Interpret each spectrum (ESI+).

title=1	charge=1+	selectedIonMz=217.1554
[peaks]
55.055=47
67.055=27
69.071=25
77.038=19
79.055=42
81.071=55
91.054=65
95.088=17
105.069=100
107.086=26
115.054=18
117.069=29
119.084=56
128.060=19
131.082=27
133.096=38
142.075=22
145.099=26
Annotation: Ion formula C15H21O+; adduct and structure open. Retention time: 1443 s.
Peak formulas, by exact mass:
- 55.055 = C4H7+ (loss of C11H14O)
- 67.055 = C5H7+ (loss of C10H14O)
- 69.071 = C5H9+ (loss of C10H12O)
- 77.038 = C6H5+ (loss of C9H16O)
- 79.055 = C6H7+ (loss of C9H14O)
- 81.071 = C6H9+ (loss of C9H12O)
- 91.054 = C7H7+ (loss of C8H14O)
- 105.069 = C8H9+ (loss of C7H12O)
- 107.086 = C8H11+ (loss of C7H10O)
- 115.054 = C9H7+ (loss of C6H14O)
- 117.069 = C9H9+ (loss of C6H12O)
- 119.084 = C9H11+ (loss of C6H10O)

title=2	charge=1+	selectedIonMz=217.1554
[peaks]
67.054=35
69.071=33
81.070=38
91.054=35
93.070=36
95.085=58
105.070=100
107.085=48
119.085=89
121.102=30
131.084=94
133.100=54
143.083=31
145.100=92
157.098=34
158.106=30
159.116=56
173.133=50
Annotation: Ion formula C15H21O+; adduct and structure open. Retention time: 1461 s.
Peak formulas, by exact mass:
- 67.054 = C5H7+ (loss of C10H14O)
- 69.071 = C5H9+ (loss of C10H12O)
- 81.070 = C6H9+ (loss of C9H12O)
- 91.054 = C7H7+ (loss of C8H14O)
- 93.070 = C7H9+ (loss of C8H12O)
- 95.085 = C7H11+ (loss of C8H10O)
- 105.070 = C8H9+ (loss of C7H12O)
- 107.085 = C8H11+ (loss of C7H10O)
- 119.085 = C9H11+ (loss of C6H10O)
- 159.116 = C12H15+ (loss of C3H6O)
- 173.133 = C13H17+ (loss of C2H4O)

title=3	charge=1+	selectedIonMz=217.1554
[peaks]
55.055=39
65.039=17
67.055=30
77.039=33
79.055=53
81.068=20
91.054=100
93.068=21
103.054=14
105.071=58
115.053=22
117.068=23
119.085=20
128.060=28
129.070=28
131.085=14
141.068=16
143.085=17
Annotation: Ion formula C15H21O+; adduct and structure open. Retention time: 1462 s.
Peak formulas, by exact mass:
- 55.055 = C4H7+ (loss of C11H14O)
- 65.039 = C5H5+ (loss of C10H16O)
- 67.055 = C5H7+ (loss of C10H14O)
- 77.039 = C6H5+ (loss of C9H16O)
- 79.055 = C6H7+ (loss of C9H14O)
- 81.068 = C6H9+ (loss of C9H12O)
- 91.054 = C7H7+ (loss of C8H14O)
- 93.068 = C7H9+ (loss of C8H12O)
- 103.054 = C8H7+ (loss of C7H14O)
- 105.071 = C8H9+ (loss of C7H12O)
- 115.053 = C9H7+ (loss of C6H14O)
- 119.085 = C9H11+ (loss of C6H10O)
- 143.085 = C11H11+ (loss of C4H10O)

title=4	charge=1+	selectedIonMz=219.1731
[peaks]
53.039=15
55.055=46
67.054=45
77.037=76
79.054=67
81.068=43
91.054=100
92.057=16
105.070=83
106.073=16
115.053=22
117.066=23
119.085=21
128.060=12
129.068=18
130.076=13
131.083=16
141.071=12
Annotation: Ion formula C15H23O+; adduct and structure open. Retention time: 1432 s.
Peak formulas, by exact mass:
- 53.039 = C4H5+ (loss of C11H18O)
- 55.055 = C4H7+ (loss of C11H16O)
- 67.054 = C5H7+ (loss of C10H16O)
- 77.037 = C6H5+ (loss of C9H18O)
- 79.054 = C6H7+ (loss of C9H16O)
- 81.068 = C6H9+ (loss of C9H14O)
- 91.054 = C7H7+ (loss of C8H16O)
- 105.070 = C8H9+ (loss of C7H14O)
- 115.053 = C9H7+ (loss of C6H16O)
- 119.085 = C9H11+ (loss of C6H12O)

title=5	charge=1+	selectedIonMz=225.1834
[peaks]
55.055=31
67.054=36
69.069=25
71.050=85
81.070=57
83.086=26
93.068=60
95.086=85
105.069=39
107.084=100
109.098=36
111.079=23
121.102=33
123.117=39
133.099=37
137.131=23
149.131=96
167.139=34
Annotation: Ion formula C14H25O2+; adduct and structure open. Retention time: 1434 s.
Peak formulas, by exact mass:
- 55.055 = C4H7+ (loss of C10H18O2)
- 67.054 = C5H7+ (loss of C9H18O2)
- 69.069 = C5H9+ (loss of C9H16O2)
- 71.050 = C4H7O+ (loss of C10H18O)
- 81.070 = C6H9+ (loss of C8H16O2)
- 83.086 = C6H11+ (loss of C8H14O2)
- 93.068 = C7H9+ (loss of C7H16O2)
- 95.086 = C7H11+ (loss of C7H14O2)
- 105.069 = C8H9+ (loss of C6H16O2)
- 107.084 = C8H11+ (loss of C6H14O2)
- 111.079 = C7H11O+ (loss of C7H14O)
- 123.117 = C9H15+ (loss of C5H10O2)
- 137.131 = C10H17+ (loss of C4H8O2)
- 149.131 = C11H17+ (loss of C3H8O2)

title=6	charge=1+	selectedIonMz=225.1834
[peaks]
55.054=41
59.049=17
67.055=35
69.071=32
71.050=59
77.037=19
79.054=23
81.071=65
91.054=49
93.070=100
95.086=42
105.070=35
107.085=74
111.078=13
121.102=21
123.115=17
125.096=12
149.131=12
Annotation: Tentative composition C14H25O2+. Retention time: 1428 s.
Peak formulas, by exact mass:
- 55.054 = C4H7+ (loss of C10H18O2)
- 59.049 = C3H7O+ (loss of C11H18O)
- 67.055 = C5H7+ (loss of C9H18O2)
- 69.071 = C5H9+ (loss of C9H16O2)
- 71.050 = C4H7O+ (loss of C10H18O)
- 77.037 = C6H5+ (loss of C8H20O2)
- 79.054 = C6H7+ (loss of C8H18O2)
- 81.071 = C6H9+ (loss of C8H16O2)
- 91.054 = C7H7+ (loss of C7H18O2)
- 93.070 = C7H9+ (loss of C7H16O2)
- 95.086 = C7H11+ (loss of C7H14O2)
- 105.070 = C8H9+ (loss of C6H16O2)
- 107.085 = C8H11+ (loss of C6H14O2)
- 111.078 = C7H11O+ (loss of C7H14O)
- 123.115 = C9H15+ (loss of C5H10O2)
- 125.096 = C8H13O+ (loss of C6H12O)
- 149.131 = C11H17+ (loss of C3H8O2)

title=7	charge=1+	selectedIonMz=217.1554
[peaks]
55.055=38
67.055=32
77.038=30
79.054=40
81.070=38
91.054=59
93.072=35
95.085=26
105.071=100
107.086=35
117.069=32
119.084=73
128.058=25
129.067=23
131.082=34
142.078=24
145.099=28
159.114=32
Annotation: Ion formula C15H21O+; adduct and structure open. Retention time: 1447 s.
Peak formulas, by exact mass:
- 55.055 = C4H7+ (loss of C11H14O)
- 67.055 = C5H7+ (loss of C10H14O)
- 77.038 = C6H5+ (loss of C9H16O)
- 79.054 = C6H7+ (loss of C9H14O)
- 81.070 = C6H9+ (loss of C9H12O)
- 91.054 = C7H7+ (loss of C8H14O)
- 95.085 = C7H11+ (loss of C8H10O)
- 105.071 = C8H9+ (loss of C7H12O)
- 107.086 = C8H11+ (loss of C7H10O)
- 117.069 = C9H9+ (loss of C6H12O)
- 119.084 = C9H11+ (loss of C6H10O)

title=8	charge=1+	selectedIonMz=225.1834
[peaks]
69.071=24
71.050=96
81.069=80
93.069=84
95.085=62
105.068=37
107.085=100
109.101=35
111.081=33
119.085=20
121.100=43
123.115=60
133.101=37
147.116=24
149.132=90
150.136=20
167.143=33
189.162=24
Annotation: Ion formula C14H25O2+; adduct and structure open. Retention time: 1428 s.
Peak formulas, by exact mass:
- 71.050 = C4H7O+ (loss of C10H18O)
- 81.069 = C6H9+ (loss of C8H16O2)
- 93.069 = C7H9+ (loss of C7H16O2)
- 95.085 = C7H11+ (loss of C7H14O2)
- 107.085 = C8H11+ (loss of C6H14O2)
- 109.101 = C8H13+ (loss of C6H12O2)
- 111.081 = C7H11O+ (loss of C7H14O)
- 119.085 = C9H11+ (loss of C5H14O2)
- 123.115 = C9H15+ (loss of C5H10O2)
- 147.116 = C11H15+ (loss of C3H10O2)
- 149.132 = C11H17+ (loss of C3H8O2)
- 167.143 = C11H19O+ (loss of C3H6O)
- 189.162 = C14H21+ (loss of 2 H2O)

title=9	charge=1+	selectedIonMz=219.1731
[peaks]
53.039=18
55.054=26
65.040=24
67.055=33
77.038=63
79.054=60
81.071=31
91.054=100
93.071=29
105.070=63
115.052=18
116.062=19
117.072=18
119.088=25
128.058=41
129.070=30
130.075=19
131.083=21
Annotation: Ion formula C15H23O+; adduct and structure open. Retention time: 1444 s.
Peak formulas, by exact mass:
- 53.039 = C4H5+ (loss of C11H18O)
- 55.054 = C4H7+ (loss of C11H16O)
- 65.040 = C5H5+ (loss of C10H18O)
- 67.055 = C5H7+ (loss of C10H16O)
- 77.038 = C6H5+ (loss of C9H18O)
- 79.054 = C6H7+ (loss of C9H16O)
- 81.071 = C6H9+ (loss of C9H14O)
- 91.054 = C7H7+ (loss of C8H16O)
- 105.070 = C8H9+ (loss of C7H14O)
- 115.052 = C9H7+ (loss of C6H16O)

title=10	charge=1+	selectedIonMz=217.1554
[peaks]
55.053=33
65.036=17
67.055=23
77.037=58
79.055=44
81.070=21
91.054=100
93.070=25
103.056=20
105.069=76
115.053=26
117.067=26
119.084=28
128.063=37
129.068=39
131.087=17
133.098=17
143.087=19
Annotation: Ion formula C15H21O+; adduct and structure open. Retention time: 1447 s.
Peak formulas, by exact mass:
- 55.053 = C4H7+ (loss of C11H14O)
- 67.055 = C5H7+ (loss of C10H14O)
- 77.037 = C6H5+ (loss of C9H16O)
- 79.055 = C6H7+ (loss of C9H14O)
- 81.070 = C6H9+ (loss of C9H12O)
- 91.054 = C7H7+ (loss of C8H14O)
- 93.070 = C7H9+ (loss of C8H12O)
- 105.069 = C8H9+ (loss of C7H12O)
- 115.053 = C9H7+ (loss of C6H14O)
- 119.084 = C9H11+ (loss of C6H10O)

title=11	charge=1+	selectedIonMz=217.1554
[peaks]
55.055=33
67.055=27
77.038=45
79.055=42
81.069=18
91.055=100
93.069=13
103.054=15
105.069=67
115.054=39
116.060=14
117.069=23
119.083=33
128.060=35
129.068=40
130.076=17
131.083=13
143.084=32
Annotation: Ion formula C15H21O+; adduct and structure open. Retention time: 1455 s.
Peak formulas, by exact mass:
- 55.055 = C4H7+ (loss of C11H14O)
- 67.055 = C5H7+ (loss of C10H14O)
- 77.038 = C6H5+ (loss of C9H16O)
- 79.055 = C6H7+ (loss of C9H14O)
- 81.069 = C6H9+ (loss of C9H12O)
- 91.055 = C7H7+ (loss of C8H14O)
- 93.069 = C7H9+ (loss of C8H12O)
- 103.054 = C8H7+ (loss of C7H14O)
- 105.069 = C8H9+ (loss of C7H12O)
- 115.054 = C9H7+ (loss of C6H14O)
- 117.069 = C9H9+ (loss of C6H12O)
- 119.083 = C9H11+ (loss of C6H10O)
- 143.084 = C11H11+ (loss of C4H10O)

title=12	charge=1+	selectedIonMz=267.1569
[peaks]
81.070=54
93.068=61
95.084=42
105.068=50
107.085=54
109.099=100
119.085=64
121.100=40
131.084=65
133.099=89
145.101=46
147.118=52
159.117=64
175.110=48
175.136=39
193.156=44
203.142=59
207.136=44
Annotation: Ion C15H23O4+, likely [M+H]+ of C15H22O4; structure open. Retention time: 1478 s.
Peak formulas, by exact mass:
- 81.070 = C6H9+ (loss of C9H14O4)
- 93.068 = C7H9+ (loss of C8H14O4)
- 95.084 = C7H11+ (loss of C8H12O4)
- 105.068 = C8H9+ (loss of C7H14O4)
- 107.085 = C8H11+ (loss of C7H12O4)
- 109.099 = C8H13+ (loss of C7H10O4)
- 119.085 = C9H11+ (loss of C6H12O4)
- 159.117 = C12H15+ (loss of C3H8O4)
- 175.110 = C12H15O+ (loss of C3H8O3)
- 193.156 = C13H21O+ (loss of C2H2O3)
- 203.142 = C14H19O+ (loss of CH2O2 + H2O)
- 207.136 = C13H19O2+ (loss of C2H4O2)
Chance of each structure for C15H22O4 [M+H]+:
- Deoxyartemisinin, CC1CCC2C(C)C(=O)OC3OC4(C)CCC1C32O4 0.20
- CC1=COC2OC3(C)CCC4C(C)CCC1C24OO3 0.07
- none of these 0.73

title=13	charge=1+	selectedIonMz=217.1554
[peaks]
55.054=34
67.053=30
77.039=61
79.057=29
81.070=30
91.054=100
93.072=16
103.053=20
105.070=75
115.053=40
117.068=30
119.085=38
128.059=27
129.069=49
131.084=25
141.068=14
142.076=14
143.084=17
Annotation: Ion formula C15H21O+; adduct and structure open. Retention time: 1473 s.
Peak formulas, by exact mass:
- 55.054 = C4H7+ (loss of C11H14O)
- 67.053 = C5H7+ (loss of C10H14O)
- 77.039 = C6H5+ (loss of C9H16O)
- 81.070 = C6H9+ (loss of C9H12O)
- 91.054 = C7H7+ (loss of C8H14O)
- 103.053 = C8H7+ (loss of C7H14O)
- 105.070 = C8H9+ (loss of C7H12O)
- 115.053 = C9H7+ (loss of C6H14O)
- 117.068 = C9H9+ (loss of C6H12O)
- 119.085 = C9H11+ (loss of C6H10O)
- 143.084 = C11H11+ (loss of C4H10O)

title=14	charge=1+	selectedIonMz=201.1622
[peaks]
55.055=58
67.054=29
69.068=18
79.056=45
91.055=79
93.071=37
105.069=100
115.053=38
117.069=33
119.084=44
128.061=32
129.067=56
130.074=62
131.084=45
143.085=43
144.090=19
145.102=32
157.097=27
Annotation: Ion formula C15H21+; adduct and structure open. Retention time: 1457 s.
Peak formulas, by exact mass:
- 55.055 = C4H7+ (loss of C11H14)
- 67.054 = C5H7+ (loss of C10H14)
- 91.055 = C7H7+ (loss of C8H14)
- 93.071 = C7H9+ (loss of C8H12)
- 105.069 = C8H9+ (loss of C7H12)
- 115.053 = C9H7+ (loss of C6H14)
- 117.069 = C9H9+ (loss of C6H12)
- 119.084 = C9H11+ (loss of C6H10)
- 143.085 = C11H11+ (loss of C4H10)

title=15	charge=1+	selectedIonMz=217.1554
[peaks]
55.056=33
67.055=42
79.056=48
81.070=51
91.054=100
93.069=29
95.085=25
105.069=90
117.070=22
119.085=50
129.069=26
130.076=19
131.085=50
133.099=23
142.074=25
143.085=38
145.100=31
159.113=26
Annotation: Ion formula C15H21O+; adduct and structure open. Retention time: 1461 s.
Peak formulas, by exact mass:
- 67.055 = C5H7+ (loss of C10H14O)
- 81.070 = C6H9+ (loss of C9H12O)
- 91.054 = C7H7+ (loss of C8H14O)
- 93.069 = C7H9+ (loss of C8H12O)
- 95.085 = C7H11+ (loss of C8H10O)
- 105.069 = C8H9+ (loss of C7H12O)
- 117.070 = C9H9+ (loss of C6H12O)
- 119.085 = C9H11+ (loss of C6H10O)
- 143.085 = C11H11+ (loss of C4H10O)

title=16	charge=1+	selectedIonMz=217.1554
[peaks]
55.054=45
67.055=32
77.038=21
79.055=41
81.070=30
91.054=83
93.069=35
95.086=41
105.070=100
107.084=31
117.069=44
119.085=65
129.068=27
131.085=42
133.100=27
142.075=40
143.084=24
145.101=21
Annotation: Ion formula C15H21O+; adduct and structure open. Retention time: 1473 s.
Peak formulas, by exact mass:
- 55.054 = C4H7+ (loss of C11H14O)
- 67.055 = C5H7+ (loss of C10H14O)
- 77.038 = C6H5+ (loss of C9H16O)
- 79.055 = C6H7+ (loss of C9H14O)
- 81.070 = C6H9+ (loss of C9H12O)
- 91.054 = C7H7+ (loss of C8H14O)
- 93.069 = C7H9+ (loss of C8H12O)
- 95.086 = C7H11+ (loss of C8H10O)
- 105.070 = C8H9+ (loss of C7H12O)
- 107.084 = C8H11+ (loss of C7H10O)
- 117.069 = C9H9+ (loss of C6H12O)
- 119.085 = C9H11+ (loss of C6H10O)
- 143.084 = C11H11+ (loss of C4H10O)

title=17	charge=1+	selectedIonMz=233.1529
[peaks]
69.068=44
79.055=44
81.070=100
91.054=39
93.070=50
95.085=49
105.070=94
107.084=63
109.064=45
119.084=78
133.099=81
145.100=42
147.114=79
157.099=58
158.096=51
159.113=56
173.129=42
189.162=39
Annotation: Ion formula C15H21O2+; adduct and structure open. Retention time: 1438 s.
Peak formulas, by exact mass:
- 69.068 = C5H9+ (loss of C10H12O2)
- 79.055 = C6H7+ (loss of C9H14O2)
- 81.070 = C6H9+ (loss of C9H12O2)
- 91.054 = C7H7+ (loss of C8H14O2)
- 93.070 = C7H9+ (loss of C8H12O2)
- 95.085 = C7H11+ (loss of C8H10O2)
- 105.070 = C8H9+ (loss of C7H12O2)
- 107.084 = C8H11+ (loss of C7H10O2)
- 109.064 = C7H9O+ (loss of C8H12O)
- 119.084 = C9H11+ (loss of C6H10O2)
- 189.162 = C14H21+ (loss of CO2)

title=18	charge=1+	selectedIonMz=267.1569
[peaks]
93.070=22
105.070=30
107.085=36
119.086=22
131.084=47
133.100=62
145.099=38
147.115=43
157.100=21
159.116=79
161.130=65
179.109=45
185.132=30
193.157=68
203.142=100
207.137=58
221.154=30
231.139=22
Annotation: Level 3: C15H22O4 | [M+H]+ | Deoxyartemisinin or isomer | CC1CCC2C(C)C(=O)OC3OC4(C)CCC1C32O4. Retention time: 1463 s.
Peak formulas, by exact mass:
- 93.070 = C7H9+ (loss of C8H14O4)
- 105.070 = C8H9+ (loss of C7H14O4)
- 107.085 = C8H11+ (loss of C7H12O4)
- 119.086 = C9H11+ (loss of C6H12O4)
- 147.115 = C11H15+ (loss of C4H8O4)
- 157.100 = C12H13+ (loss of C3H10O4)
- 159.116 = C12H15+ (loss of C3H8O4)
- 161.130 = C12H17+ (loss of C3H6O4)
- 185.132 = C14H17+ (loss of CH6O4)
- 193.157 = C13H21O+ (loss of C2H2O3)
- 203.142 = C14H19O+ (loss of CH2O2 + H2O)
- 207.137 = C13H19O2+ (loss of C2H4O2)
- 221.154 = C14H21O2+ (loss of CH2O2)
- 231.139 = C15H19O2+ (loss of 2 H2O)

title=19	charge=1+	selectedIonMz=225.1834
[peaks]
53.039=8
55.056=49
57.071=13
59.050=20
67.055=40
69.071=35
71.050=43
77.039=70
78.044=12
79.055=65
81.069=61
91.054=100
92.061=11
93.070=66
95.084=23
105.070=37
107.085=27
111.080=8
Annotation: Tentative composition C14H25O2+. Retention time: 1429 s.
Peak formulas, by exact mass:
- 53.039 = C4H5+ (loss of C10H20O2)
- 57.071 = C4H9+ (loss of C10H16O2)
- 59.050 = C3H7O+ (loss of C11H18O)
- 67.055 = C5H7+ (loss of C9H18O2)
- 69.071 = C5H9+ (loss of C9H16O2)
- 71.050 = C4H7O+ (loss of C10H18O)
- 77.039 = C6H5+ (loss of C8H20O2)
- 79.055 = C6H7+ (loss of C8H18O2)
- 81.069 = C6H9+ (loss of C8H16O2)
- 91.054 = C7H7+ (loss of C7H18O2)
- 93.070 = C7H9+ (loss of C7H16O2)
- 95.084 = C7H11+ (loss of C7H14O2)
- 105.070 = C8H9+ (loss of C6H16O2)
- 107.085 = C8H11+ (loss of C6H14O2)
- 111.080 = C7H11O+ (loss of C7H14O)

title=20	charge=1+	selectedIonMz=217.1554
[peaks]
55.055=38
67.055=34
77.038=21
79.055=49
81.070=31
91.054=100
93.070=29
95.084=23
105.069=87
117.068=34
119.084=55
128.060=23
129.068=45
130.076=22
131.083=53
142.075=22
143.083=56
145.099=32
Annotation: Ion formula C15H21O+; adduct and structure open. Retention time: 1455 s.
Peak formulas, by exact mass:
- 55.055 = C4H7+ (loss of C11H14O)
- 67.055 = C5H7+ (loss of C10H14O)
- 77.038 = C6H5+ (loss of C9H16O)
- 79.055 = C6H7+ (loss of C9H14O)
- 81.070 = C6H9+ (loss of C9H12O)
- 91.054 = C7H7+ (loss of C8H14O)
- 93.070 = C7H9+ (loss of C8H12O)
- 95.084 = C7H11+ (loss of C8H10O)
- 105.069 = C8H9+ (loss of C7H12O)
- 117.068 = C9H9+ (loss of C6H12O)
- 119.084 = C9H11+ (loss of C6H10O)
- 143.083 = C11H11+ (loss of C4H10O)

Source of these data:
Species: Sarcandra hainanensis
Mass spectrometer: 6520B Q-TOF LC/MS
Study design: UPLC-MS/MS profiling of a Sarcandra hainanensis plant extract to discover lindenane sesquiterpenoids. Runs differ only by the precursor m/z range acquired; there is no comparison between experimental groups.
Preparation in this study: Plant extract analysed by UPLC-MS/MS on an Agilent 6520B Q-TOF in positive mode, with separate acquisitions for precursor ranges 200-400, 400-600 and 600-1000.
Run details: material: plant extract
Project: UPLC-MS/MS data of Sarcandra hainanensis extract
